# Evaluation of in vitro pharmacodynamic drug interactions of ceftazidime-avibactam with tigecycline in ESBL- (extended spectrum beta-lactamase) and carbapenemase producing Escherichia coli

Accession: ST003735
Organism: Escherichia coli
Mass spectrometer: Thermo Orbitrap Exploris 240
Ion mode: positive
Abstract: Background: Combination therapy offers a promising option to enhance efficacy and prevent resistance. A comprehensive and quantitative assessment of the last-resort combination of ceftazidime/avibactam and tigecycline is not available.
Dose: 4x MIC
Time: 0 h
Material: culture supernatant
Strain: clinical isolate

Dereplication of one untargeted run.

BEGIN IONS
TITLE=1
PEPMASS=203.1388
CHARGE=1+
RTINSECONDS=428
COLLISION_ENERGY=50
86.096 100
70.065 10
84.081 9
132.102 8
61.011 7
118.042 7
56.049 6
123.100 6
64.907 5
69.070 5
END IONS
Ion formula C9H19N2O3+; adduct and structure open. Likely class: Carboxylic acids and derivatives.
Peaks:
- 132.102 C6H14NO2+ loss of C3H5NO
- 86.096 C5H12N+
- 84.081 C5H10N+
- 70.065 C4H8N+
- 69.070 C5H9+
- 56.049 C3H6N+

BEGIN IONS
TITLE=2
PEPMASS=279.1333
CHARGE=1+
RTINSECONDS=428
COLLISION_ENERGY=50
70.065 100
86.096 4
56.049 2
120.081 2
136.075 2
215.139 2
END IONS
Best ion formula, uncertain: C14H19N2O4+. Likely class: Carboxylic acids and derivatives.
Chance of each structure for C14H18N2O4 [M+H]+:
- prolyltyrosine, O=C(O)C(Cc1ccc(O)cc1)NC(=O)C1CCCN1 (0.44)
- none of these (0.56)
Peaks:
- 70.065 C4H8N+

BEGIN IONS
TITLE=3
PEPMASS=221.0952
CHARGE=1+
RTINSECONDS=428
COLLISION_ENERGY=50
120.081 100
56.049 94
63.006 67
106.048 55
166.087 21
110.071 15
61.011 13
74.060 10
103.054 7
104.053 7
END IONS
C8H17N2O3S+; most likely C8H16N2O3S as [M+H]+. No structure assigned. Likely class: Carboxylic acids and derivatives.
Chance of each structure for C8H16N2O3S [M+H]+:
- Alanyl-methionine, CSCCC(NC(=O)C(C)N)C(=O)O (0.08)
- H-Met-Ala-OH, CSCCC(N)C(=O)NC(C)C(=O)O (0.06)
- none of these (0.86)
Peaks:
- 120.081 C8H10N+
- 104.053 C4H10NS+
- 103.054 C8H7+
- 74.060 C3H8NO+
- 61.011 C2H5S+
- 56.049 C3H6N+
